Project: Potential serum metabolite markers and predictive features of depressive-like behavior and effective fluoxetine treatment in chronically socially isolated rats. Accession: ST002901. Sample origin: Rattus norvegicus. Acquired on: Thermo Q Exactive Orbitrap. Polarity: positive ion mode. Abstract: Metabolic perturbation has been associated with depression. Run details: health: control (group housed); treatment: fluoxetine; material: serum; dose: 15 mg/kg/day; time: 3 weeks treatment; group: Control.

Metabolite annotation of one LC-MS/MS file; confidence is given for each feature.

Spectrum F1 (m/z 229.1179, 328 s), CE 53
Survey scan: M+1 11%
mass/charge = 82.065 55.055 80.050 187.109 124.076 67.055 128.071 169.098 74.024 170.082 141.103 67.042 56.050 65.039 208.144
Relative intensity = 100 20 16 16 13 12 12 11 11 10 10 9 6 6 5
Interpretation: Ion formula C10H17N2O4+; adduct and structure open. Likely class: Carboxylic acids and derivatives.
Peak assignments: 55.055 C4H7+ loss of C6H10N2O4; 56.050 C3H6N+ loss of C7H11NO4; 65.039 C5H5+ loss of C5H12N2O4; 67.055 C5H7+ loss of C5H10N2O4; 74.024 C2H4NO2+ loss of C8H13NO2; 80.050 C5H6N+ loss of C5H11NO4; 82.065 C5H8N+ loss of C5H9NO4; 124.076 C7H10NO+ loss of C3H7NO3; 128.071 C6H10NO2+ loss of C4H7NO2; 141.103 C7H13N2O+ loss of C3H4O3; 169.098 C8H13N2O2+ loss of C2H4O2; 170.082 C8H12NO3+ loss of C2H5NO; 187.109 C8H15N2O3+ loss of C2H2O

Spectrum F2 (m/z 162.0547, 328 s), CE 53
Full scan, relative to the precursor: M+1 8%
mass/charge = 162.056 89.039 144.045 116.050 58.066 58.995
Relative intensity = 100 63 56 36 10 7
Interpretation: Ion formula C9H8NO2+; adduct and structure open.
Peak assignments: 89.039 C7H5+ loss of C2H3NO2; 116.050 C8H6N+ loss of CH2O2; 144.045 C9H6NO+ loss of H2O; 162.056 C9H8NO2+ (precursor)

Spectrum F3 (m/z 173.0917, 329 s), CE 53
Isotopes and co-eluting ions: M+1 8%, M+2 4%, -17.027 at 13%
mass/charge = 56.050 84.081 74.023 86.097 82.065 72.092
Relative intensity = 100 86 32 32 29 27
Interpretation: Likely formula C7H12N2O3 ([M+H]+, ion C7H13N2O3+).
Peak assignments: 56.050 C3H6N+ loss of C4H7NO3; 74.023 C2H4NO2+ loss of C5H9NO; 82.065 C5H8N+ loss of C2H5NO3; 84.081 C5H10N+ loss of C2H3NO3; 86.097 C5H12N+ loss of C2HNO3

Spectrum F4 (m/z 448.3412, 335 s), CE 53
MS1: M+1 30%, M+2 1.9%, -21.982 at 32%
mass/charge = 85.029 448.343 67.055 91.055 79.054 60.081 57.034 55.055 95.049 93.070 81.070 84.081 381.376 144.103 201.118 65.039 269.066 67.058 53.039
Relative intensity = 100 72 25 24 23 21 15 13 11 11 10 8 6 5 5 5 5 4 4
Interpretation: C27H45NO4, [M+H]+: CAR 20:4 or an isomer (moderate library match). Double-bond position and branching are not determined. Compound class: acylcarnitine.
Peak assignments: 55.055 C4H7+; 57.034 C3H5O+; 60.081 C3H10N+; 67.055 C5H7+; 79.054 C6H7+; 81.070 C6H9+; 84.081 C5H10N+; 85.029 C4H5O2+; 91.055 C7H7+; 93.070 C7H9+; 144.103 C7H14NO2+; 448.343 C27H46NO4+ (precursor)

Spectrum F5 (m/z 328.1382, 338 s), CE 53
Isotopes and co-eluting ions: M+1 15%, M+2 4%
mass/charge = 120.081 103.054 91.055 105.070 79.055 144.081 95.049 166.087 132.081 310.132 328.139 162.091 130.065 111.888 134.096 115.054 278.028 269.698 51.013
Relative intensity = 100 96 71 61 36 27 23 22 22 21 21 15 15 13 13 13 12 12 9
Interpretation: Likely formula C15H21NO7 ([M+H]+, ion C15H22NO7+).
Peak assignments: 79.055 C6H7+; 91.055 C7H7+; 95.049 C6H7O+; 103.054 C8H7+; 105.070 C8H9+; 115.054 C9H7+; 120.081 C8H10N+; 130.065 C9H8N+ loss of C6H14O7; 132.081 C9H10N+ loss of C6H12O7; 134.096 C9H12N+ loss of C6H10O7; 144.081 C10H10N+ loss of C5H12O7; 162.091 C10H12NO+ loss of C5H10O6; 166.087 C9H12NO2+ loss of C6H10O5; 328.139 C15H22NO7+ (precursor)
Structure candidates for C15H21NO7 [M+H]+, most likely first: O=CC(NC(Cc1ccccc1)C(=O)O)C(O)C(O)C(O)CO, p=13%; O=C(O)C(Cc1ccccc1)NC1OC(CO)C(O)C(O)C1O (in silico), p=5%; something else, p=82%

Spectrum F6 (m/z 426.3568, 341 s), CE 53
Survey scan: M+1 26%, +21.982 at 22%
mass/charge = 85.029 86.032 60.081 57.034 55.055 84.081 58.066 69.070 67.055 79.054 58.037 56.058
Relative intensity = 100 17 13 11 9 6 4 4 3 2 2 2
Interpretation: [M+H]+ of C25H47NO4. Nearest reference: CAR 18:1; the fit is partial. Class: acylcarnitine.
Peak assignments: 55.055 C4H7+; 57.034 C3H5O+; 60.081 C3H10N+; 67.055 C5H7+; 69.070 C5H9+; 85.029 C4H5O2+

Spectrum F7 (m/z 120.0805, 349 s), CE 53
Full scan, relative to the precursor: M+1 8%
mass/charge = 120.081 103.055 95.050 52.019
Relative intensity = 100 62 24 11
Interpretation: Ion formula C8H10N+; adduct and structure open.
Peak assignments: 52.019 C3H2N+ loss of C5H8; 103.055 C8H7+ loss of NH3; 120.081 C8H10N+ (precursor)

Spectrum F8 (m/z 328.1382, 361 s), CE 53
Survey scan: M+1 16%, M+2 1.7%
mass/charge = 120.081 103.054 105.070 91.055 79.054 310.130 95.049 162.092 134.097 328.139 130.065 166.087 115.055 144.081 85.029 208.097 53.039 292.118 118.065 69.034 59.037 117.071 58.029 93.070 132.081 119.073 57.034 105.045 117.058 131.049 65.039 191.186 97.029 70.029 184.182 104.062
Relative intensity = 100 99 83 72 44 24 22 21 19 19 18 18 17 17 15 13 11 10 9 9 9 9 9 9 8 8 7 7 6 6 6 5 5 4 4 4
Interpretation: Likely formula C15H21NO7 ([M+H]+, ion C15H22NO7+).
Peak assignments: 53.039 C4H5+; 57.034 C3H5O+; 58.029 C2H4NO+; 65.039 C5H5+; 69.034 C4H5O+; 70.029 C3H4NO+; 79.054 C6H7+; 85.029 C4H5O2+; 91.055 C7H7+; 93.070 C7H9+; 95.049 C6H7O+; 97.029 C5H5O2+; 103.054 C8H7+; 105.070 C8H9+; 115.055 C9H7+; 117.071 C9H9+; 118.065 C8H8N+; 120.081 C8H10N+; 130.065 C9H8N+ loss of C6H14O7; 131.049 C9H7O+ loss of C6H15NO6; 132.081 C9H10N+ loss of C6H12O7; 134.097 C9H12N+ loss of C6H10O7; 144.081 C10H10N+ loss of C5H12O7; 162.092 C10H12NO+ loss of C5H10O6; 166.087 C9H12NO2+ loss of C6H10O5; 208.097 C11H14NO3+ loss of C4H8O4; 292.118 C15H18NO5+ loss of 2 H2O; 310.130 C15H20NO6+ loss of H2O; 328.139 C15H22NO7+ (precursor)
Structure candidates for C15H21NO7 [M+H]+, most likely first: O=CC(NC(Cc1ccccc1)C(=O)O)C(O)C(O)C(O)CO, p=13%; O=C(O)C(Cc1ccccc1)NC1OC(CO)C(O)C(O)C1O (in silico), p=5%; something else, p=82%
